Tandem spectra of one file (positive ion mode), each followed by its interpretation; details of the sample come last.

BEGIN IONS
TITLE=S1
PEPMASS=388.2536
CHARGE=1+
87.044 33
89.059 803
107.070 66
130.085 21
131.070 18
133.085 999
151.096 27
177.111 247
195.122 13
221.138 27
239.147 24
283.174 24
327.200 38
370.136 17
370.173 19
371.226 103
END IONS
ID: C16H34O9, seen as [M+NH4]+; assigned to Octaethylene glycol, OCCOCCOCCOCCOCCOCCOCCOCCO. Likely class: Organooxygen compounds. Estimated probability 0.90. Observed at 194 s.
Peak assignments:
m/z 89.059 C4H9O2+ (*CCOCCO)
m/z 107.070 C4H11O3+ (*OCCOCCO)
m/z 133.085 C6H13O3+ (*CCOCCOCCO)
m/z 177.111 C8H17O4+ (*CCOCCOCCOCCO)
m/z 371.226 C16H35O9+ (loss of NH3)
Possible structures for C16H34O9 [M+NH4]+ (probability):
Octaethylene glycol, OCCOCCOCCOCCOCCOCCOCCOCCO: 0.90
other: 0.10

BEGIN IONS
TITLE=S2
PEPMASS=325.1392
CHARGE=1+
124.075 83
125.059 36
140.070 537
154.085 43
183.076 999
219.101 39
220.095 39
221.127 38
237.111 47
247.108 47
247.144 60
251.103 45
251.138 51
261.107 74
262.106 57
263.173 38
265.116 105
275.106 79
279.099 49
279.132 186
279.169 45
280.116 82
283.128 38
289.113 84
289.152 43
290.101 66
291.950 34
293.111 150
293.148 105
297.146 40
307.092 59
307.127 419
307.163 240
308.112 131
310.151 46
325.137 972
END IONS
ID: Likely formula C15H20N2O6 ([M+H]+, ion C15H21N2O6+). Estimated probability 0.81. Observed at 185 s.
Peak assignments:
m/z 124.075 C7H10NO+
m/z 140.070 C7H10NO2+ (loss of C8H11NO4)
m/z 154.085 C8H12NO2+ (loss of C7H9NO4)
m/z 183.076 C8H11N2O3+ (loss of C7H10O3)
m/z 237.111 C13H17O4+ (loss of C2H4N2O2)
m/z 247.144 C14H19N2O2+ (loss of CH2O4)
m/z 251.138 C13H19N2O3+ (loss of C2H2O3)
m/z 261.107 C10H17N2O6+ (loss of C5H4)
m/z 262.106 C14H16NO4+ (loss of CH5NO2)
m/z 265.116 C13H17N2O4+ (loss of C2H4O2)
m/z 279.132 C14H19N2O4+ (loss of CH2O2)
m/z 280.116 C14H18NO5+ (loss of CH3NO)
m/z 290.101 C15H16NO5+ (loss of H2O + NH3)
m/z 293.111 C14H17N2O5+ (loss of CH4O)
m/z 307.127 C15H19N2O5+ (loss of H2O)
m/z 308.112 C15H18NO6+ (loss of NH3)
m/z 325.137 C15H21N2O6+ (precursor)

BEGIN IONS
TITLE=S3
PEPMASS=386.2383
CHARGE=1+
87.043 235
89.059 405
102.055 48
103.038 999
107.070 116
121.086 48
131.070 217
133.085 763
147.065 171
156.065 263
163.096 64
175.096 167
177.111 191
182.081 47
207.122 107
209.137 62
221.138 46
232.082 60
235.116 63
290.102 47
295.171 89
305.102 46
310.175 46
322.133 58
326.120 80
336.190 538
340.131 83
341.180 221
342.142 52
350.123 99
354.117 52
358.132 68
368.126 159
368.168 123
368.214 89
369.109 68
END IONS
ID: Ion formula C16H36NO9+; adduct and structure open. Estimated probability 0.94. Observed at 181 s.
Peak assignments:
m/z 87.043 C4H7O2+
m/z 89.059 C4H9O2+
m/z 103.038 C4H7O3+
m/z 107.070 C4H11O3+
m/z 121.086 C5H13O3+
m/z 131.070 C6H11O3+
m/z 133.085 C6H13O3+
m/z 147.065 C6H11O4+
m/z 156.065 C7H10NO3+
m/z 163.096 C7H15O4+
m/z 175.096 C8H15O4+
m/z 177.111 C8H17O4+
m/z 182.081 C9H12NO3+
m/z 207.122 C9H19O5+ (loss of C7H17NO4)
m/z 209.137 C9H21O5+ (loss of C7H15NO4)
m/z 221.138 C10H21O5+ (loss of C6H15NO4)
m/z 341.180 C14H29O9+ (loss of C2H7N)

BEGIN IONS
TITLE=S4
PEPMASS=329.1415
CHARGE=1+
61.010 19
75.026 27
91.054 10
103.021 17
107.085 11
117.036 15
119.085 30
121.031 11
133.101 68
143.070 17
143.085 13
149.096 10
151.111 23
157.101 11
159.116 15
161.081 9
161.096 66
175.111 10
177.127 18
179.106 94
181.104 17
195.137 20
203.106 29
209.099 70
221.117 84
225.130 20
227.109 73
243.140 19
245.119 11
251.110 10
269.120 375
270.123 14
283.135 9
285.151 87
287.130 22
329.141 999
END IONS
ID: Level 4: C16H25O5S+. Observed at 184 s.
Peak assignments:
m/z 61.010 C2H5S+
m/z 75.026 C3H7S+
m/z 103.021 C4H7OS+
m/z 119.085 C9H11+
m/z 133.101 C10H13+ (loss of C6H12O5S)
m/z 143.070 C7H11O3+ (loss of C9H14O2S)
m/z 151.111 C10H15O+ (loss of C6H10O4S)
m/z 159.116 C12H15+ (loss of C4H10O5S)
m/z 161.096 C11H13O+ (loss of C5H12O4S)
m/z 177.127 C12H17O+ (loss of C4H8O4S)
m/z 179.106 C11H15O2+ (loss of C5H10O3S)
m/z 181.104 C11H17S+ (loss of C5H8O5)
m/z 195.137 C12H19O2+ (loss of C4H6O3S)
m/z 203.106 C13H15O2+ (loss of C3H10O3S)
m/z 209.099 C12H17OS+ (loss of C4H8O4)
m/z 221.117 C13H17O3+ (loss of C3H8O2S)
m/z 225.130 C13H21OS+ (loss of C3H4O4)
m/z 227.109 C12H19O2S+ (loss of C4H6O3)
m/z 243.140 C13H23O2S+ (loss of C3H2O3)
m/z 269.120 C14H21O3S+ (loss of C2H4O2)
m/z 285.151 C15H25O3S+ (loss of CO2)
m/z 287.130 C14H23O4S+ (loss of C2H2O)
m/z 329.141 C16H25O5S+ (precursor)

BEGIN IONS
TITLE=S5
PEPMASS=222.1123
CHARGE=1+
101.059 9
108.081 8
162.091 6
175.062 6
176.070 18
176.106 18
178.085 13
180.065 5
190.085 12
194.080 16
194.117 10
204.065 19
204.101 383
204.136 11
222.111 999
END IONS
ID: Likely formula C12H15NO3 ([M+H]+, ion C12H16NO3+). Estimated probability 0.90. Observed at 169 s.
Peak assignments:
m/z 176.070 C10H10NO2+ (loss of C2H6O)
m/z 176.106 C11H14NO+ (loss of CH2O2)
m/z 194.080 C10H12NO3+ (loss of C2H4)
m/z 204.101 C12H14NO2+ (loss of H2O)
m/z 222.111 C12H16NO3+ (precursor)

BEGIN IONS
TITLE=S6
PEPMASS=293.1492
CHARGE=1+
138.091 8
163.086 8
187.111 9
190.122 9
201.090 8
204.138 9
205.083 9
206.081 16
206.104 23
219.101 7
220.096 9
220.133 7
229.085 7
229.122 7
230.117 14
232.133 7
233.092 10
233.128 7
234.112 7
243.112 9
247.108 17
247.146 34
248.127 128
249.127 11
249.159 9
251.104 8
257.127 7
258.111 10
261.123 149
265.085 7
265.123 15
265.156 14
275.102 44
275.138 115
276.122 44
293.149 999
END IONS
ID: Likely formula C15H20N2O4 ([M+H]+, ion C15H21N2O4+). Estimated probability 0.75. Observed at 190 s.
Peak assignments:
m/z 138.091 C8H12NO+ (loss of C7H9NO3)
m/z 163.086 C9H11N2O+ (loss of C6H10O3)
m/z 187.111 C13H15O+ (loss of C2H6N2O3)
m/z 190.122 C12H16NO+ (loss of C3H5NO3)
m/z 201.090 C13H13O2+ (loss of C2H8N2O2)
m/z 204.138 C13H18NO+ (loss of C2H3NO3)
m/z 206.081 C11H12NO3+ (loss of C4H9NO)
m/z 206.104 C11H14N2O2+•
m/z 219.101 C13H15O3+ (loss of C2H6N2O)
m/z 220.096 C12H14NO3+ (loss of C3H7NO)
m/z 220.133 C13H18NO2+ (loss of C2H3NO2)
m/z 229.085 C14H13O3+ (loss of CH8N2O)
m/z 230.117 C14H16NO2+ (loss of CH5NO2)
m/z 232.133 C14H18NO2+ (loss of CH3NO2)
m/z 233.128 C13H17N2O2+ (loss of C2H4O2)
m/z 234.112 C13H16NO3+ (loss of C2H5NO)
m/z 243.112 C14H15N2O2+ (loss of CH6O2)
m/z 248.127 C14H18NO3+ (loss of CH3NO)
m/z 249.159 C14H21N2O2+ (loss of CO2)
m/z 257.127 C15H17N2O2+ (loss of 2 H2O)
m/z 258.111 C15H16NO3+ (loss of H2O + NH3)
m/z 261.123 C14H17N2O3+ (loss of CH4O)
m/z 275.138 C15H19N2O3+ (loss of H2O)
m/z 276.122 C15H18NO4+ (loss of NH3)
m/z 293.149 C15H21N2O4+ (precursor)
Possible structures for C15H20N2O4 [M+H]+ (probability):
Bripiodionen, CC(C)C1OC(=C2C(=O)C(CC(N)=O)N=C2O)C=CC1C: 0.12
Epiderstatin, CC1CC(C)C(O)=NC1=CC(=O)CC1CC(=O)N=C(O)C1: 0.09
other: 0.79

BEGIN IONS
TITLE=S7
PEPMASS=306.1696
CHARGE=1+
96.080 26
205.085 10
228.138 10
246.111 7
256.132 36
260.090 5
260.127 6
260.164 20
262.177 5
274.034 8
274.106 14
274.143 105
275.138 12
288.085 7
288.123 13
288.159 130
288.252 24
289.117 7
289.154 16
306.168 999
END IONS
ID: Likely formula C17H23NO4 ([M+H]+, ion C17H24NO4+). Estimated probability 0.92. Observed at 189 s.
Peak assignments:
m/z 96.080 C6H10N+
m/z 205.085 C12H13O3+ (loss of C5H11NO)
m/z 228.138 C15H18NO+ (loss of C2H6O3)
m/z 246.111 C14H16NO3+ (loss of C3H8O)
m/z 256.132 C16H18NO2+ (loss of CH6O2)
m/z 260.127 C15H18NO3+ (loss of C2H6O)
m/z 260.164 C16H22NO2+ (loss of CH2O2)
m/z 274.143 C16H20NO3+ (loss of CH4O)
m/z 288.159 C17H22NO3+ (loss of H2O)
m/z 306.168 C17H24NO4+ (precursor)
Possible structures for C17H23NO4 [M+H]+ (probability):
COC1CC=C2CCN3CCCC4(O)COC(=O)C=C4C23C1: 0.21
COC1CC=C2CCN3CCCC4(CO)OC(=O)C=C4C23C1: 0.06
CCC1=CC2CC3(OC(=O)C=C13)C1CCC(C(OC)OC)N21: 0.04
COC(=O)CCC1CC2=CC(=O)OC23CC1N1CCCCC13 (in silico): 0.03
other: 0.66

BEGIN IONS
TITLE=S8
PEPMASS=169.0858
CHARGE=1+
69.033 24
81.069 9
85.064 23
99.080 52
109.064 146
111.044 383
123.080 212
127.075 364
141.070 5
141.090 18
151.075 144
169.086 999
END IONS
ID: Likely formula C9H12O3 ([M+H]+, ion C9H13O3+). Estimated probability 0.82. Observed at 191 s.
Peak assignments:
m/z 69.033 C4H5O+ (loss of C5H8O2)
m/z 85.064 C5H9O+ (loss of C4H4O2)
m/z 99.080 C6H11O+ (loss of C3H2O2)
m/z 109.064 C7H9O+ (loss of C2H4O2)
m/z 111.044 C6H7O2+ (loss of C3H6O)
m/z 123.080 C8H11O+ (loss of CH2O2)
m/z 127.075 C7H11O2+ (loss of C2H2O)
m/z 141.090 C8H13O2+ (loss of CO)
m/z 151.075 C9H11O2+ (loss of H2O)
m/z 169.086 C9H13O3+ (precursor)
Possible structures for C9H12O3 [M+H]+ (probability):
3-methyl-2-(3-oxobutyl)-2H-furan-5-one, CC(=O)CCC1OC(=O)C=C1C: 0.13
3,5-dimethyl-5-(2-oxopropyl)furan-2-one, CC(=O)CC1(C)C=C(C)C(=O)O1: 0.04
8-oxaspiro[4.5]decane-7,9-dione, O=C1CC2(CCCC2)CC(=O)O1: 0.03
other: 0.80

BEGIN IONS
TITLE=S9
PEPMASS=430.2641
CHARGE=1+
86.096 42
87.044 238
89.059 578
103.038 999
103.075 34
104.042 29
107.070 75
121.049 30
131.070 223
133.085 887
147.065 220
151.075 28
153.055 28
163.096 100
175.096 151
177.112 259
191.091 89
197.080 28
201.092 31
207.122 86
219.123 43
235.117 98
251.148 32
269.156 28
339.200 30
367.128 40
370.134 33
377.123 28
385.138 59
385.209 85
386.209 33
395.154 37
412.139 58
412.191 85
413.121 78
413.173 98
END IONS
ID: Likely formula C18H36O10 ([M+NH4]+, ion C18H40NO10+). Estimated probability 0.92. Observed at 196 s.
Peak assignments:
m/z 87.044 C4H7O2+
m/z 89.059 C4H9O2+
m/z 103.038 C4H7O3+
m/z 107.070 C4H11O3+
m/z 131.070 C6H11O3+
m/z 133.085 C6H13O3+
m/z 147.065 C6H11O4+
m/z 163.096 C7H15O4+
m/z 175.096 C8H15O4+
m/z 177.112 C8H17O4+
m/z 191.091 C8H15O5+
m/z 207.122 C9H19O5+
m/z 235.117 C10H19O6+ (loss of C8H21NO4)
Possible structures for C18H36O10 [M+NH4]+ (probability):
CCOC(=O)COCCOCCOCCOCCOCCOCCOCCO: 0.35
COC(=O)CCOCCOCCOCCOCCOCCOCCOCCO: 0.13
other: 0.52

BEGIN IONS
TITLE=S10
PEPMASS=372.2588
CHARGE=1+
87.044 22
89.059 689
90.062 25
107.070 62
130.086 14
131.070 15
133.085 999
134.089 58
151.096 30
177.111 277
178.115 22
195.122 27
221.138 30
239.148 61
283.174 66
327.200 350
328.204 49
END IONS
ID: Likely formula C16H34O8 ([M+NH4]+, ion C16H38NO8+). Likely class: Organooxygen compounds. Estimated probability 0.98. Observed at 177 s.
Peak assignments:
m/z 89.059 C4H9O2+
m/z 107.070 C4H11O3+
m/z 133.085 C6H13O3+
m/z 177.111 C8H17O4+ (loss of C8H21NO4)
m/z 239.148 C10H23O6+ (loss of C6H15NO2)
m/z 283.174 C12H27O7+ (loss of C4H11NO)
m/z 327.200 C14H31O8+ (loss of C2H7N)
Possible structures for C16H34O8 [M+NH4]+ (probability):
CCOCCOCCOCCOCCOCCOCCOCCO: 0.30
other: 0.70

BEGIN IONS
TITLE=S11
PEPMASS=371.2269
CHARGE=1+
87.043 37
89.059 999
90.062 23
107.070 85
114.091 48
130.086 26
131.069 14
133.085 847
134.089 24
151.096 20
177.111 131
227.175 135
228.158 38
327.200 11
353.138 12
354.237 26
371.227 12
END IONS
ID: Ion formula C16H35O9+; adduct and structure open. Likely class: Organooxygen compounds. Estimated probability 0.99. Observed at 195 s.
Peak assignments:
m/z 89.059 C4H9O2+
m/z 107.070 C4H11O3+
m/z 133.085 C6H13O3+
m/z 177.111 C8H17O4+ (loss of C8H18O5)
m/z 371.227 C16H35O9+ (precursor)

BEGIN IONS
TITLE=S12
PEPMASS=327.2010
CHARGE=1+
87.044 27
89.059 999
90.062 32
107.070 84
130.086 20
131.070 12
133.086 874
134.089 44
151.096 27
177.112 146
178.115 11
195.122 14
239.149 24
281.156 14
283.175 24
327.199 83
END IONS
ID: Ion formula C14H31O8+; adduct and structure open. Estimated probability 1.00. Observed at 176 s.
Peak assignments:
m/z 89.059 C4H9O2+
m/z 107.070 C4H11O3+
m/z 133.086 C6H13O3+ (loss of C8H18O5)
m/z 177.112 C8H17O4+ (loss of C6H14O4)
m/z 327.199 C14H31O8+ (precursor)

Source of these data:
Source given for the study: environmental samples
Instrument: LTQ Orbitrap Elite
Study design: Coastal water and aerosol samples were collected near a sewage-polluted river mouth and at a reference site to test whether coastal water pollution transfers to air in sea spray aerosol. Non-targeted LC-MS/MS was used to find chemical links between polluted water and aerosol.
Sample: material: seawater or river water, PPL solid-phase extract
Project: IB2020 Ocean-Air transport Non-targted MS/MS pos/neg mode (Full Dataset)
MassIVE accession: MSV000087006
